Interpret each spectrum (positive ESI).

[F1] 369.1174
69.0339|454 <C4H5O+>, 127.0388|430 <C6H7O3+>, 175.0386|1371 <C10H7O3+>, 177.0542|2118 <C10H9O3+>, 207.0647|10000 <C11H11O4+>, 351.1062|1124 <C17H19O8+>, 369.1159|1855 <C17H21O9+ precursor>
Annotation: The ion is C17H21O9+. Likely class: Cinnamic acids and derivatives. (p = 1.00). Retention time: 200 s.

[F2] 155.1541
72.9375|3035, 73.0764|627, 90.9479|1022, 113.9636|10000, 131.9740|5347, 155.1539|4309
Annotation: Not annotated. Retention time: 189 s.

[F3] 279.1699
86.0967|817 <C5H12N+>, 103.1231|1364 <C5H15N2+>, 129.1019|572 <C6H13N2O+>, 177.0542|9409 <C10H9O3+>, 248.1274|925 <C14H18NO3+>, 279.1695|10000 <C15H23N2O3+ precursor>
Annotation: Likely formula C15H22N2O3 ([M+H]+, ion C15H23N2O3+). Likely class: Cinnamic acids and derivatives. (p = 0.92). Retention time: 180 s.
Chance of each structure for C15H22N2O3 [M+H]+: Feruloylcadaverine, COc1cc(C=CC(=O)NCCCCCN)ccc1O 26% | CNCCCCNC(=O)C=Cc1ccc(O)c(OC)c1 (in silico) 10% | none of these 64%

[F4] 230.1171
110.0601|5913 <C6H8NO+>, 121.0647|10000 <C8H9O+>, 230.1172|8750 <C14H16NO2+ precursor>
Annotation: Likely formula C14H15NO2 ([M+H]+, ion C14H16NO2+). Likely class: Phenols. (p = 0.85). Retention time: 178 s.
Chance of each structure for C14H15NO2 [M+H]+: Oc1ccc(CCNc2ccc(O)cc2)cc1 (in silico) 13% | 4-[1-(4-hydroxyanilino)ethyl]phenol, CC(Nc1ccc(O)cc1)c1ccc(O)cc1 9% | none of these 78%

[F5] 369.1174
127.0390|637 <C6H7O3+>, 175.0386|1392 <C10H7O3+>, 207.0647|10000 <C11H11O4+>, 351.1070|1094 <C17H19O8+>, 369.1163|1742 <C17H21O9+ precursor>
Annotation: The ion is C17H21O9+. Likely class: Cinnamic acids and derivatives. (p = 1.00). Retention time: 189 s.

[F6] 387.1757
68.0185|768, 84.0449|556 <C4H6NO+>, 86.0966|611 <C5H12N+>, 97.0286|2324 <C5H5O2+>, 127.0384|540 <C6H7O3+>, 132.1016|1458 <C6H14NO2+>, 144.1016|668 <C7H14NO2+>, 175.0390|629 <C10H7O3+>, 192.0652|3345 <C10H10NO3+>, 197.1282|2070 <C10H17N2O2+>, 207.0646|5449 <C11H11O4+>, 209.1278|505 <C11H17N2O2+>, 220.0600|1119, 243.1333|10000 <C11H19N2O4+>, 253.1181|765 <C12H17N2O4+>, 255.1335|441 <C12H19N2O4+>, 275.1391|507 <C15H19N2O3+>, 321.1440|2993 <C16H21N2O5+>, 339.1544|2507 <C16H23N2O6+>, 351.1541|5503 <C17H23N2O6+>, 369.1175|504, 369.1624|2566
Annotation: Ion formula probably C17H27N2O8+. (p = 0.64). Retention time: 192 s.

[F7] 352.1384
116.0706|5361 <C5H10NO2+>, 131.0488|429 <C9H7O+>, 133.0644|657 <C9H9O+>, 161.0591|718 <C10H9O2+>, 191.0695|1190 <C11H11O3+>, 205.0491|7627 <C11H9O4+>, 208.0679|466, 237.0752|10000 <C12H13O5+>, 352.1382|2163 <C17H22NO7+ precursor>
Annotation: The ion is C17H22NO7+. Likely class: Carboxylic acids and derivatives. (p = 0.92). Retention time: 193 s.

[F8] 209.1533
55.0548|1344 <C4H7+>, 83.0494|2092 <C5H7O+>, 83.0859|1953 <C6H11+>, 93.0700|578 <C7H9+>, 95.0492|1093 <C6H7O+>, 95.0856|510 <C7H11+>, 99.0442|888 <C5H7O2+>, 107.0856|1814 <C8H11+>, 109.0651|823 <C7H9O+>, 109.1012|1039 <C8H13+>, 121.1011|10000 <C9H13+>, 125.0958|778 <C8H13O+>, 133.1010|828 <C10H13+>, 149.1319|649 <C11H17+>, 151.1113|4287 <C10H15O+>, 153.0908|1954 <C9H13O2+>, 163.1478|3289 <C12H19+>, 167.1426|6240 <C11H19O+>, 173.1320|673 <C13H17+>, 177.0540|596, 191.1425|2817 <C13H19O+>, 209.1529|9380 <C13H21O2+ precursor>
Annotation: The ion is C13H21O2+. (p = 1.00). Retention time: 172 s.

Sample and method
Sample origin: Solanum cladotrichum
Instrument: Q Exactive Plus
Preparation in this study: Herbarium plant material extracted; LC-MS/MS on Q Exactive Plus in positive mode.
Run details: material: herbarium plant specimen; method: positive mode, Q Exactive Plus
Study: RFA Herbarium Solanum samples 2018
Tags: Solanum, Herbarium
MassIVE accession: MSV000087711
